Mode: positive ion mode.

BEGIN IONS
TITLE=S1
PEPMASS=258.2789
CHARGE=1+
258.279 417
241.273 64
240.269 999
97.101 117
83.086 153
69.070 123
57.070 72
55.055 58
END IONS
C16H36NO+; most likely C16H35NO as [M+H]+. No structure assigned. RT = 284 s.
Annotated peaks: m/z 55.055 C4H7+; m/z 57.070 C4H9+; m/z 69.070 C5H9+; m/z 83.086 C6H11+; m/z 97.101 C7H13+; m/z 240.269 C16H34N+ (loss of H2O); m/z 258.279 C16H36NO+ (precursor)
Structure candidates for C16H35NO [M+H]+, most likely first: 1-aminohexadecan-2-ol, CCCCCCCCCCCCCCC(O)CN (0.22); CCCCCCCCCCCCC(O)CCCN (in silico) (0.03); something else (0.75)

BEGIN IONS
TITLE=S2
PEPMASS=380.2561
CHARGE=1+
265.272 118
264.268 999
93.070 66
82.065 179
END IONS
C18H38NO5P, seen as [M+H]+: SPBP 18:1;O2. The places of the oxygens and of any double bond are not determined. RT = 337 s.
Annotated peaks: m/z 82.065 C5H8N+; m/z 93.070 C7H9+

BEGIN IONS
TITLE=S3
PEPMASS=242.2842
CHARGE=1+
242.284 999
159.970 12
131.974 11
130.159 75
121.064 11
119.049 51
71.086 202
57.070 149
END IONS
Composition C16H36N+; not identified further. Class: Organonitrogen compounds. RT = 323 s.
Annotated peaks: m/z 57.070 C4H9+; m/z 71.086 C5H11+; m/z 130.159 C8H20N+; m/z 242.284 C16H36N+ (precursor)

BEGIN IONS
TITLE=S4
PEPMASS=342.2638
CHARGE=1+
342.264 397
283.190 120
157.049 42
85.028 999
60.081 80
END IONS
Level 3: CAR 12:1 | C19H35NO4 | [M+H]+. The chain is known only by its carbons and double bonds. RT = 301 s.
Annotated peaks: m/z 60.081 C3H10N+; m/z 85.028 C4H5O2+; m/z 157.049 C7H9O4+; m/z 283.190 C16H27O4+ (loss of C3H9N); m/z 342.264 C19H36NO4+ (precursor)

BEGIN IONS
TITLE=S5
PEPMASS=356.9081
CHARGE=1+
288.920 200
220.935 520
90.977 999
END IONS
No confident match or formula. RT = 292 s

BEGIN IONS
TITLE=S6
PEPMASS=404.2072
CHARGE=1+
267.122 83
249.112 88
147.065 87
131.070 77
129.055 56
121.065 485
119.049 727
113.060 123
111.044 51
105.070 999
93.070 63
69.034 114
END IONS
C22H30NO6+; most likely C22H26O6 as [M+NH4]+. No structure assigned. RT = 322 s.
Annotated peaks: m/z 69.034 C4H5O+; m/z 93.070 C7H9+; m/z 105.070 C8H9+; m/z 111.044 C6H7O2+; m/z 113.060 C6H9O2+; m/z 119.049 C8H7O+; m/z 121.065 C8H9O+; m/z 129.055 C6H9O3+; m/z 131.070 C6H11O3+; m/z 147.065 C6H11O4+; m/z 249.112 C14H17O4+; m/z 267.122 C14H19O5+
Structure candidates for C22H26O6 [M+NH4]+, most likely first: Cc1ccc(C2OC3COC(c4ccc(C)cc4)OC3C(C(O)CO)O2)cc1 (0.38); Cc1ccc(C2OCC(C(O)C(O)C3COC(c4ccc(C)cc4)O3)O2)cc1 (0.07); Cc1ccccc1C1OC2COC(c3ccccc3C)OC2C(C(O)CO)O1 (0.04); Cc1ccc(C2OCC(C3OC(c4ccc(C)cc4)OC3C(O)CO)O2)cc1 (0.04); Cc1cccc(C2OC3COC(c4cccc(C)c4)OC3C(C(O)CO)O2)c1 (0.03); something else (0.44)

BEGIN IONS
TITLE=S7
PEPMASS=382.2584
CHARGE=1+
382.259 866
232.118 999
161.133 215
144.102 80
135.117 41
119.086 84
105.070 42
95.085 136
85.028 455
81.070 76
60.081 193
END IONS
Level 3: CAR 14:3;O | C21H35NO5 | [M+H]+. The places of the oxygens and of any double bond are not determined. RT = 283 s.
Annotated peaks: m/z 60.081 C3H10N+; m/z 81.070 C6H9+; m/z 85.028 C4H5O2+; m/z 95.085 C7H11+; m/z 105.070 C8H9+; m/z 119.086 C9H11+; m/z 135.117 C10H15+; m/z 144.102 C7H14NO2+; m/z 161.133 C12H17+; m/z 232.118 C10H18NO5+; m/z 382.259 C21H36NO5+ (precursor)

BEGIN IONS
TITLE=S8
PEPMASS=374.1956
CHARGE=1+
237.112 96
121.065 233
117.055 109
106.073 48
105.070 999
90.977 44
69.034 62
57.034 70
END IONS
Ion formula probably C21H28NO5+. RT = 326 s.
Annotated peaks: m/z 57.034 C3H5O+; m/z 69.034 C4H5O+; m/z 105.070 C8H9+; m/z 117.055 C5H9O3+; m/z 121.065 C8H9O+; m/z 237.112 C13H17O4+

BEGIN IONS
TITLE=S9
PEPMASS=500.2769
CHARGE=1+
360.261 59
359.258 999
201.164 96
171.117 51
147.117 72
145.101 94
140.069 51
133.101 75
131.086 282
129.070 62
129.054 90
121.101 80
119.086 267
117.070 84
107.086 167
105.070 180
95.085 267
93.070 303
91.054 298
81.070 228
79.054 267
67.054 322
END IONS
[M+H]+ of LPE 20:5, C25H42NO7P (rule-based lipid annotation). Double-bond position and branching are not determined. RT = 341 s.
Annotated peaks: m/z 67.054 C5H7+; m/z 79.054 C6H7+; m/z 81.070 C6H9+; m/z 91.054 C7H7+; m/z 93.070 C7H9+; m/z 95.085 C7H11+; m/z 105.070 C8H9+; m/z 107.086 C8H11+; m/z 117.070 C9H9+; m/z 119.086 C9H11+; m/z 121.101 C9H13+; m/z 129.054 C6H9O3+; m/z 129.070 C10H9+; m/z 131.086 C10H11+; m/z 133.101 C10H13+; m/z 145.101 C11H13+; m/z 147.117 C11H15+; m/z 171.117 C13H15+; m/z 201.164 C15H21+; m/z 359.258 C23H35O3+

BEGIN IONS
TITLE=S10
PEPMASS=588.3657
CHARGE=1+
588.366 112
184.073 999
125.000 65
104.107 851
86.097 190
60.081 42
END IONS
Lipid PC 22:3 (C30H54NO8P, [M+H]+); chains and positions are not fixed. RT = 330 s.
Annotated peaks: m/z 60.081 C3H10N+; m/z 86.097 C5H12N+; m/z 104.107 C5H14NO+; m/z 125.000 C2H6O4P+; m/z 184.073 C5H15NO4P+; m/z 588.366 C30H55NO8P+ (precursor)

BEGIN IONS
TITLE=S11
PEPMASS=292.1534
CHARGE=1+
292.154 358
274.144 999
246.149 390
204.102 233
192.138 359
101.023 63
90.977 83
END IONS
C16H22NO4+; most likely C16H21NO4 as [M+H]+. No structure assigned. RT = 303 s.
Annotated peaks: m/z 101.023 C4H5O3+; m/z 192.138 C12H18NO+; m/z 204.102 C12H14NO2+ (loss of C4H8O2); m/z 246.149 C15H20NO2+ (loss of CH2O2); m/z 274.144 C16H20NO3+ (loss of H2O); m/z 292.154 C16H22NO4+ (precursor)

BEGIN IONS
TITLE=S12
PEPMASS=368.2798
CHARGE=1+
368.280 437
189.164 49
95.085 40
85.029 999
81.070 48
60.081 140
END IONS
Level 3: CAR 14:2 | C21H37NO4 | [M+H]+. RT = 321 s.
Annotated peaks: m/z 60.081 C3H10N+; m/z 81.070 C6H9+; m/z 85.029 C4H5O2+; m/z 95.085 C7H11+; m/z 189.164 C14H21+; m/z 368.280 C21H38NO4+ (precursor)

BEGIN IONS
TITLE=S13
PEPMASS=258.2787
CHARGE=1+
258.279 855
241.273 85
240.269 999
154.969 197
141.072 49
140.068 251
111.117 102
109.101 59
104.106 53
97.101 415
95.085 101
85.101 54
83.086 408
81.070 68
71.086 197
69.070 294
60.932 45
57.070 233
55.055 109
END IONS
C16H36NO+; most likely C16H35NO as [M+H]+. No structure assigned. RT = 332 s.
Annotated peaks: m/z 55.055 C4H7+; m/z 57.070 C4H9+; m/z 69.070 C5H9+; m/z 71.086 C5H11+; m/z 81.070 C6H9+; m/z 83.086 C6H11+; m/z 85.101 C6H13+; m/z 95.085 C7H11+; m/z 97.101 C7H13+; m/z 104.106 C5H14NO+; m/z 109.101 C8H13+; m/z 111.117 C8H15+; m/z 240.269 C16H34N+ (loss of H2O); m/z 258.279 C16H36NO+ (precursor)
Structure candidates for C16H35NO [M+H]+, most likely first: 1-aminohexadecan-2-ol, CCCCCCCCCCCCCCC(O)CN (0.22); CCCCCCCCCCCCC(O)CCCN (in silico) (0.03); something else (0.75)

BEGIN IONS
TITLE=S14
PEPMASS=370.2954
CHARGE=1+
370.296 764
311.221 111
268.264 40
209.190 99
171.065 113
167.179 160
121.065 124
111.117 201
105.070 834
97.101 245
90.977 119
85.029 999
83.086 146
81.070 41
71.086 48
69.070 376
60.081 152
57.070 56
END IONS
Fragments are those of a acylcarnitine. Mass fits CAR 14:1, C21H39NO4, as [M+H]+. Double-bond position and branching are not determined. RT = 332 s.
Annotated peaks: m/z 57.070 C4H9+; m/z 60.081 C3H10N+; m/z 69.070 C5H9+; m/z 71.086 C5H11+; m/z 81.070 C6H9+; m/z 83.086 C6H11+; m/z 85.029 C4H5O2+; m/z 97.101 C7H13+; m/z 105.070 C8H9+; m/z 111.117 C8H15+; m/z 121.065 C8H9O+; m/z 167.179 C12H23+; m/z 171.065 C8H11O4+; m/z 209.190 C14H25O+; m/z 268.264 C17H34NO+; m/z 311.221 C18H31O4+ (loss of C3H9N); m/z 370.296 C21H40NO4+ (precursor)

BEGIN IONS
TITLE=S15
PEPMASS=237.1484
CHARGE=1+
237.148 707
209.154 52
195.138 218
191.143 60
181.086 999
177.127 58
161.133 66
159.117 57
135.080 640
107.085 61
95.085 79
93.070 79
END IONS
Composition C14H21O3+; not identified further. RT = 284 s.
Annotated peaks: m/z 93.070 C7H9+; m/z 95.085 C7H11+; m/z 107.085 C8H11+; m/z 135.080 C9H11O+; m/z 159.117 C12H15+ (loss of C2H6O3); m/z 161.133 C12H17+ (loss of C2H4O3); m/z 177.127 C12H17O+ (loss of C2H4O2); m/z 181.086 C10H13O3+ (loss of C4H8); m/z 191.143 C13H19O+ (loss of CH2O2); m/z 195.138 C12H19O2+ (loss of C2H2O); m/z 209.154 C13H21O2+ (loss of CO); m/z 237.148 C14H21O3+ (precursor)

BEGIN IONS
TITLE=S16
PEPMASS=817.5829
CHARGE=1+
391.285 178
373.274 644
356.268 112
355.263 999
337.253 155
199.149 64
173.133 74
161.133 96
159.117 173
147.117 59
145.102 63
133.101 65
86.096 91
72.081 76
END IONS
Composition C48H81O10+; not identified further. Class: Steroids and steroid derivatives. RT = 282 s.
Annotated peaks: m/z 133.101 C10H13+; m/z 145.102 C11H13+; m/z 147.117 C11H15+; m/z 159.117 C12H15+; m/z 161.133 C12H17+; m/z 173.133 C13H17+; m/z 199.149 C15H19+; m/z 337.253 C24H33O+; m/z 355.263 C24H35O2+; m/z 373.274 C24H37O3+; m/z 391.285 C24H39O4+
Structure candidates for C24H40O5 [2M+H]+, most likely first: Muricholic acid, CC(CCC(=O)O)C1CCC2C3C(O)C(O)C4CC(O)CCC4(C)C3CCC12C (0.30); something else (0.70)

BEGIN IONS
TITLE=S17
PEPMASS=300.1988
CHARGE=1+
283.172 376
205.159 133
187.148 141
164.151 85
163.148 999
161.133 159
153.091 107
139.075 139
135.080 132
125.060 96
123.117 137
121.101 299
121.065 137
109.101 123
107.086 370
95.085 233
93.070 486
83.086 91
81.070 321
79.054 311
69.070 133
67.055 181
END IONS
Composition C16H30NO2S+; not identified further. RT = 291 s.
Annotated peaks: m/z 67.055 C5H7+; m/z 69.070 C5H9+; m/z 79.054 C6H7+; m/z 81.070 C6H9+; m/z 83.086 C6H11+; m/z 93.070 C7H9+; m/z 95.085 C7H11+; m/z 107.086 C8H11+; m/z 109.101 C8H13+; m/z 121.065 C8H9O+; m/z 121.101 C9H13+; m/z 123.117 C9H15+; m/z 125.060 C7H9O2+; m/z 135.080 C9H11O+; m/z 139.075 C8H11O2+; m/z 153.091 C9H13O2+; m/z 161.133 C12H17+; m/z 163.148 C12H19+; m/z 187.148 C14H19+; m/z 205.159 C14H21O+ (loss of C2H9NOS); m/z 283.172 C16H27O2S+ (loss of NH3)

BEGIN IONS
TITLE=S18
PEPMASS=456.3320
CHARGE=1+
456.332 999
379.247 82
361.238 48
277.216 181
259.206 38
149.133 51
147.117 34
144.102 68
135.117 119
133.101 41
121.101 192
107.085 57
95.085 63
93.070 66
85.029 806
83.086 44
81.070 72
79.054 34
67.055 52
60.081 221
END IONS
Fragments are those of a acylcarnitine. Mass fits CAR 18:2;O2, C25H45NO6, as [M+H]+. RT = 313 s.
Annotated peaks: m/z 60.081 C3H10N+; m/z 67.055 C5H7+; m/z 79.054 C6H7+; m/z 81.070 C6H9+; m/z 83.086 C6H11+; m/z 85.029 C4H5O2+; m/z 93.070 C7H9+; m/z 95.085 C7H11+; m/z 107.085 C8H11+; m/z 121.101 C9H13+; m/z 133.101 C10H13+; m/z 135.117 C10H15+; m/z 144.102 C7H14NO2+; m/z 147.117 C11H15+; m/z 149.133 C11H17+; m/z 277.216 C18H29O2+; m/z 361.238 C22H33O4+ (loss of C3H13NO2); m/z 379.247 C22H35O5+ (loss of C3H11NO); m/z 456.332 C25H46NO6+ (precursor)

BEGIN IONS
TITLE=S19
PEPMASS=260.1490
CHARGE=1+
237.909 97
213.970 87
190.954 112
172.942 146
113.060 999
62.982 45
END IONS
Composition C12H22NO5+; not identified further. RT = 292 s.
Annotated peaks: m/z 113.060 C6H9O2+

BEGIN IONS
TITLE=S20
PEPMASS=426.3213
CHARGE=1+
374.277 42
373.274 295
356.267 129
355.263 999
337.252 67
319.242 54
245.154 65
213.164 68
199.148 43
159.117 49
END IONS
[M+NH4]+, C24H40O5, CC(CCC(=O)O)C1CCC2C3C(O)CC4CC(O)CCC4(C)C3CC(O)C12C, cholic acid [level 2] Regioisomers cannot be ruled out by MS2. (Lipids and lipid-like molecules / Steroids and steroid derivatives). RT = 297 s.
Annotated peaks: m/z 159.117 C12H15+; m/z 199.148 C15H19+; m/z 213.164 C16H21+; m/z 337.252 C24H33O+ (loss of H11NO4); m/z 355.263 C24H35O2+ (loss of H9NO3); m/z 373.274 C24H37O3+ (loss of 2 H2O + NH3)

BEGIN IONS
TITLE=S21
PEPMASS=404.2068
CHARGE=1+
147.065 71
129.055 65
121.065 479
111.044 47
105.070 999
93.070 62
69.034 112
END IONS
C22H30NO6+; most likely C22H26O6 as [M+NH4]+. No structure assigned. RT = 292 s.
Annotated peaks: m/z 69.034 C4H5O+; m/z 93.070 C7H9+; m/z 105.070 C8H9+; m/z 111.044 C6H7O2+; m/z 121.065 C8H9O+; m/z 129.055 C6H9O3+; m/z 147.065 C6H11O4+
Structure candidates for C22H26O6 [M+NH4]+, most likely first: Cc1ccc(C2OC3COC(c4ccc(C)cc4)OC3C(C(O)CO)O2)cc1 (0.47); Cc1ccc(C2OCC(C(O)C(O)C3COC(c4ccc(C)cc4)O3)O2)cc1 (0.09); Cc1ccccc1C1OC2COC(c3ccccc3C)OC2C(C(O)CO)O1 (0.04); Cc1ccc(C2OCC(C3OC(c4ccc(C)cc4)OC3C(O)CO)O2)cc1 (0.03); something else (0.37)

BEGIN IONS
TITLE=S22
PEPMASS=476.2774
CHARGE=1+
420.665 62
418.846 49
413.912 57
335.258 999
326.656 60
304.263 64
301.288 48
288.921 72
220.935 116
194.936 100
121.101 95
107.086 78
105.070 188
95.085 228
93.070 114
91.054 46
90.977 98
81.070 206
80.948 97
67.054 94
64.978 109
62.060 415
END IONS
lysophosphatidylethanolamine; LPE 18:3; C23H42NO7P; [M+H]+. RT = 344 s.
Annotated peaks: m/z 62.060 C2H8NO+; m/z 67.054 C5H7+; m/z 81.070 C6H9+; m/z 91.054 C7H7+; m/z 93.070 C7H9+; m/z 95.085 C7H11+; m/z 105.070 C8H9+; m/z 107.086 C8H11+; m/z 121.101 C9H13+; m/z 301.288 C22H37+; m/z 304.263 C20H34NO+; m/z 335.258 C21H35O3+

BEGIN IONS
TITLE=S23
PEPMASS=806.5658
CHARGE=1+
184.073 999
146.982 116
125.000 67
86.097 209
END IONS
Lipid PC 38:6 (C46H80NO8P, [M+H]+); chains and positions are not fixed. RT = 338 s.
Annotated peaks: m/z 86.097 C5H12N+; m/z 125.000 C2H6O4P+; m/z 184.073 C5H15NO4P+

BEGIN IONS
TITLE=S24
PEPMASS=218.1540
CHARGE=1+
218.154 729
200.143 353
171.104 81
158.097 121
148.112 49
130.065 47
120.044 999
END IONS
Composition C14H20NO+; not identified further. RT = 327 s.
Annotated peaks: m/z 120.044 C7H6NO+ (loss of C7H14); m/z 130.065 C9H8N+ (loss of C5H12O); m/z 148.112 C10H14N+ (loss of C4H6O); m/z 158.097 C11H12N+ (loss of C3H8O); m/z 200.143 C14H18N+ (loss of H2O); m/z 218.154 C14H20NO+ (precursor)

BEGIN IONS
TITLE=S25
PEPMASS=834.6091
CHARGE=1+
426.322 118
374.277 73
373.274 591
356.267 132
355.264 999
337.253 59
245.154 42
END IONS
Composition C48H84NO10+; not identified further. RT = 298 s.
Annotated peaks: m/z 245.154 C16H21O2+; m/z 337.253 C24H33O+; m/z 355.264 C24H35O2+; m/z 373.274 C24H37O3+; m/z 426.322 C24H44NO5+
